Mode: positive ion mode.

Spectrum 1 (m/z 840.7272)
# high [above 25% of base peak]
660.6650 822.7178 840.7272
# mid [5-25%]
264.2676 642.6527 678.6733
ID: C50H98NO8+; most likely C50H97NO8 as [M+H]+. No structure assigned. Class: Sphingolipids. (p = 0.99). Eluted at 528 s.
Peaks: m/z 840.7272 C50H98NO8+ precursor; m/z 822.7178 C50H96NO7+ (loss of H2O); m/z 678.6733 C44H88NO3+; m/z 660.6650 C44H86NO2+; m/z 642.6527 C44H84NO+; m/z 264.2676 C18H34N+

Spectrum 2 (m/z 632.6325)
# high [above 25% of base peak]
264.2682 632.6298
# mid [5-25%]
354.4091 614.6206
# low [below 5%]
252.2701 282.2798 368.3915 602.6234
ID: Ion formula C42H82NO2+; adduct and structure open. Class: Sphingolipids. (p = 1.00). Eluted at 536 s.
Peaks: m/z 632.6298 C42H82NO2+ precursor; m/z 614.6206 C42H80NO+ (loss of H2O); m/z 602.6234 C41H80NO+ (loss of CH2O); m/z 354.4091 C24H52N+; m/z 282.2798 C18H36NO+; m/z 264.2682 C18H34N+; m/z 252.2701 C17H34N+

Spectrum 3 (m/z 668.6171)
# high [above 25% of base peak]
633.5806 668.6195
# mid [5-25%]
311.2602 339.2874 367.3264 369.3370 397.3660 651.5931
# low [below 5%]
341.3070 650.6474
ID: Level 3: DG 38:1 | C41H78O5 | [M+NH4]+. Sum composition; the individual chains are not resolved. Eluted at 537 s.
Peaks: m/z 668.6195 C41H82NO5+ precursor; m/z 651.5931 C41H79O5+ (loss of NH3); m/z 633.5806 C41H77O4+ (loss of H2O + NH3); m/z 397.3660 C25H49O3+; m/z 369.3370 C23H45O3+; m/z 341.3070 C21H41O3+; m/z 339.2874 C21H39O3+; m/z 311.2602 C19H35O3+

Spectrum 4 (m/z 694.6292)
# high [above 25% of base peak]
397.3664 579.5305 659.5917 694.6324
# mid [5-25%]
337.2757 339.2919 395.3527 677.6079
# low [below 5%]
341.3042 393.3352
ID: Lipid: DG 40:2 (C43H80O5, [M+NH4]+). Eluted at 539 s.
Peaks: m/z 694.6324 C43H84NO5+ precursor; m/z 677.6079 C43H81O5+ (loss of NH3); m/z 397.3664 C25H49O3+; m/z 395.3527 C25H47O3+; m/z 337.2757 C21H37O3+

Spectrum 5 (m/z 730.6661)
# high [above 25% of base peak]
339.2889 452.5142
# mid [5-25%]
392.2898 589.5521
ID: No annotation. Eluted at 540 s.

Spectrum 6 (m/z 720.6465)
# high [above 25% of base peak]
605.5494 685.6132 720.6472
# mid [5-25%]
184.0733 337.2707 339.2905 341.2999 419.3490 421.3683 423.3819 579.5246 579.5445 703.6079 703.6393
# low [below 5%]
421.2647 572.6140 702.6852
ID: Ion formula C45H86NO5+; adduct and structure open. Class: Glycerolipids. (p = 0.99). Eluted at 542 s.
Peaks: m/z 720.6472 C45H86NO5+ precursor; m/z 685.6132 C45H81O4+ (loss of H2O + NH3); m/z 605.5494 C39H73O4+; m/z 572.6140 C40H78N+; m/z 423.3819 C27H51O3+; m/z 421.3683 C27H49O3+; m/z 339.2905 C21H39O3+; m/z 184.0733 C9H12O4+•

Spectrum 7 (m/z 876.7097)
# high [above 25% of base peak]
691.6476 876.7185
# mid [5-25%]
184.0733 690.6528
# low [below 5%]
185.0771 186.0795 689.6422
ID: Unassigned. Eluted at 545 s.

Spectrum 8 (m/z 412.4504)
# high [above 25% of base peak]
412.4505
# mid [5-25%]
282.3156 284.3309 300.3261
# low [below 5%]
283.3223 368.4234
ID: C27H58NO+; most likely C27H58NO as [M]+. No structure assigned. Class: Organonitrogen compounds. (p = 0.92). Eluted at 549 s.
Peaks: m/z 412.4505 C27H58NO+ precursor; m/z 368.4234 C25H54N+ (loss of C2H4O); m/z 300.3261 C19H42NO+; m/z 284.3309 C19H42N+; m/z 282.3156 C19H40N+

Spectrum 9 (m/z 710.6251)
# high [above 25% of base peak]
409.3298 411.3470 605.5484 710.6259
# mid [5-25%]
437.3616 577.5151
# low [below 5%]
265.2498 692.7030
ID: [M+NH4]+ of TG 40:1, C43H80O6 (rule-based lipid annotation). Eluted at 554 s.
Peaks: m/z 710.6259 C43H84NO6+ precursor; m/z 605.5484 C39H73O4+; m/z 437.3616 C27H49O4+; m/z 411.3470 C25H47O4+; m/z 409.3298 C25H45O4+

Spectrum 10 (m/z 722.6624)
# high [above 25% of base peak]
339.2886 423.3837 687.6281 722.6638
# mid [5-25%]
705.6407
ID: Head-group and chain ions give diacylglycerol: DG 18:1_24:1, C45H84O5, [M+NH4]+. Double-bond positions are not determined. Eluted at 559 s.
Peaks: m/z 722.6638 C45H88NO5+ precursor; m/z 705.6407 C45H85O5+ (loss of NH3); m/z 687.6281 C45H83O4+ (loss of H2O + NH3); m/z 423.3837 C27H51O3+; m/z 339.2886 C21H39O3+

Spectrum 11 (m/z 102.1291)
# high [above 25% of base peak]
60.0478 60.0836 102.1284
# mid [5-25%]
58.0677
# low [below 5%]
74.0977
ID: Unknown. Eluted at 564 s.

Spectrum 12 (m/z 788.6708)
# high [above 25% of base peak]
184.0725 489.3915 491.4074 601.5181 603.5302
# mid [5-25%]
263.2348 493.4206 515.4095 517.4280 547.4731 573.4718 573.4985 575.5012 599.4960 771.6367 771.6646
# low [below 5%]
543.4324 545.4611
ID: triacylglycerol; TG 46:4; C49H86O6; [M+NH4]+. Eluted at 565 s.
Peaks: m/z 601.5181 C39H69O4+; m/z 575.5012 C37H67O4+; m/z 547.4731 C35H63O4+; m/z 545.4611 C35H61O4+; m/z 517.4280 C33H57O4+; m/z 515.4095 C33H55O4+; m/z 491.4074 C31H55O4+; m/z 489.3915 C31H53O4+

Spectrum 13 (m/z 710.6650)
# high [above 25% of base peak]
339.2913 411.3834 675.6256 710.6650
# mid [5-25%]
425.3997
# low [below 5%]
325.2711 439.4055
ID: Fragments are those of a diacylglycerol. Mass fits DG 18:1_23:0, C44H84O5, as [M+NH4]+. Double-bond positions are not determined. Eluted at 570 s.
Peaks: m/z 710.6650 C44H88NO5+ precursor; m/z 675.6256 C44H83O4+ (loss of H2O + NH3); m/z 425.3997 C27H53O3+; m/z 411.3834 C26H51O3+; m/z 339.2913 C21H39O3+

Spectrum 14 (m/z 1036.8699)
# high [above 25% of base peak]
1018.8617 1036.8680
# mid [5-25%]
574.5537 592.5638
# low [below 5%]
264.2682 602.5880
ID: C62H118NO10+; most likely C62H117NO10 as [M+H]+. No structure assigned. Class: Sphingolipids. (p = 0.98). Eluted at 571 s.
Ranked candidates for C62H117NO10 [M+H]+: CCCCCCC=CCCCCCCCCCC(=O)OC1C(OCC(NC(=O)C(O)CCCCCCCCCCCCCCCCCC)C(O)C=CCCCCCCCCCCCCC)OC(CO)C(O)C1O 30%; CCCCCCC=CCCCCCCCCCC(=O)OC1C(OCC(NC(=O)C(O)CCCCCCCCCCCCCCCCCCCC)C(O)C=CCCCCCCCCCCC)OC(CO)C(O)C1O 5%; other 65%
Peaks: m/z 1036.8680 C62H118NO10+ precursor; m/z 1018.8617 C62H116NO9+ (loss of H2O); m/z 592.5638 C38H74NO3+; m/z 574.5537 C38H72NO2+; m/z 264.2682 C18H34N+

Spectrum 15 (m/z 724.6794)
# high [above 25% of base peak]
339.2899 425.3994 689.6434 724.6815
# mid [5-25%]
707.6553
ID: C45H90NO5+; most likely C45H86O5 as [M+NH4]+. No structure assigned. Class: Glycerolipids. (p = 1.00). Eluted at 577 s.
Peaks: m/z 724.6815 C45H90NO5+ precursor; m/z 707.6553 C45H87O5+ (loss of NH3); m/z 689.6434 C45H85O4+ (loss of H2O + NH3); m/z 425.3994 C27H53O3+; m/z 339.2899 C21H39O3+

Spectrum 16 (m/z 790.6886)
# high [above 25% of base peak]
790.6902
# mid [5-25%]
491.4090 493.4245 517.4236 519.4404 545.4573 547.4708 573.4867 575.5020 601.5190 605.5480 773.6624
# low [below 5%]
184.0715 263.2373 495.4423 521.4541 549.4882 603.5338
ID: triacylglycerol; TG 46:3; C49H88O6; [M+NH4]+. Eluted at 578 s.
Peaks: m/z 790.6902 C49H92NO6+ precursor; m/z 773.6624 C49H89O6+ (loss of NH3); m/z 605.5480 C39H73O4+; m/z 603.5338 C39H71O4+; m/z 601.5190 C39H69O4+; m/z 575.5020 C37H67O4+; m/z 573.4867 C37H65O4+; m/z 549.4882 C35H65O4+; m/z 547.4708 C35H63O4+; m/z 545.4573 C35H61O4+; m/z 521.4541 C33H61O4+; m/z 519.4404 C33H59O4+; m/z 517.4236 C33H57O4+; m/z 495.4423 C31H59O4+; m/z 493.4245 C31H57O4+; m/z 491.4090 C31H55O4+; m/z 263.2373 C18H31O+

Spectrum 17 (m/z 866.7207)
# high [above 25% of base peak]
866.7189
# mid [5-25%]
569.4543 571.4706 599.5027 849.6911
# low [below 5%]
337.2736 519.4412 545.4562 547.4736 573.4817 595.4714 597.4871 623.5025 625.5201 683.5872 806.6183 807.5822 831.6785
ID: Ion formula C55H96NO6+; adduct and structure open. Class: Glycerolipids. (p = 0.99). Eluted at 578 s.
Peaks: m/z 866.7189 C55H96NO6+ precursor; m/z 625.5201 C41H69O4+; m/z 623.5025 C41H67O4+; m/z 599.5027 C39H67O4+; m/z 597.4871 C39H65O4+; m/z 595.4714 C39H63O4+; m/z 571.4706 C37H63O4+; m/z 569.4543 C37H61O4+; m/z 547.4736 C35H63O4+; m/z 545.4562 C35H61O4+; m/z 519.4412 C33H59O4+; m/z 337.2736 C21H37O3+

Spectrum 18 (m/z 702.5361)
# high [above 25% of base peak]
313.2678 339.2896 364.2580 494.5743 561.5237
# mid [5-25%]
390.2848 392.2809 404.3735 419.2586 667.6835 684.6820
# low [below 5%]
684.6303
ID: C39H77NO7P+; most likely C39H76NO7P as [M+H]+. No structure assigned. Class: Glycerophospholipids. (p = 0.95). Eluted at 585 s.
Peaks: m/z 561.5237 C37H69O3+; m/z 419.2586 C21H40O6P+; m/z 404.3735 C23H50NO4+; m/z 339.2896 C21H39O3+

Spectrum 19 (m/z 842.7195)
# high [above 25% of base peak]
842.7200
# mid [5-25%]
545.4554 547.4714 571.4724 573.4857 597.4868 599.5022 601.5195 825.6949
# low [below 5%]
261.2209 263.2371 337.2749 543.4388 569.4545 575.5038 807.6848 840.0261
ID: triacylglycerol; TG 50:5; C53H92O6; [M+NH4]+. Only the total of carbons and double bonds is known. Eluted at 585 s.
Peaks: m/z 842.7200 C53H96NO6+ precursor; m/z 825.6949 C53H93O6+ (loss of NH3); m/z 807.6848 C53H91O5+ (loss of H2O + NH3); m/z 601.5195 C39H69O4+; m/z 599.5022 C39H67O4+; m/z 597.4868 C39H65O4+; m/z 575.5038 C37H67O4+; m/z 573.4857 C37H65O4+; m/z 571.4724 C37H63O4+; m/z 569.4545 C37H61O4+; m/z 547.4714 C35H63O4+; m/z 545.4554 C35H61O4+; m/z 543.4388 C35H59O4+; m/z 337.2749 C21H37O3+; m/z 261.2209 C18H29O+

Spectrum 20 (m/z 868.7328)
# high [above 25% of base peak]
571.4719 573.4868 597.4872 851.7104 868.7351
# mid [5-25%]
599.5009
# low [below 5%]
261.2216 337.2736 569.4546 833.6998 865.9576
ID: triacylglycerol; TG 52:6; C55H94O6; [M+NH4]+. Eluted at 586 s.
Peaks: m/z 868.7351 C55H98NO6+ precursor; m/z 851.7104 C55H95O6+ (loss of NH3); m/z 833.6998 C55H93O5+ (loss of H2O + NH3); m/z 599.5009 C39H67O4+; m/z 597.4872 C39H65O4+; m/z 573.4868 C37H65O4+; m/z 571.4719 C37H63O4+; m/z 261.2216 C18H29O+

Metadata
Species: Mus musculus
Sample metadata: treatment: high-fat diet plus streptozotocin; time: 16 weeks of age; material: dorsal root ganglia; strain: C57BL/6
Project: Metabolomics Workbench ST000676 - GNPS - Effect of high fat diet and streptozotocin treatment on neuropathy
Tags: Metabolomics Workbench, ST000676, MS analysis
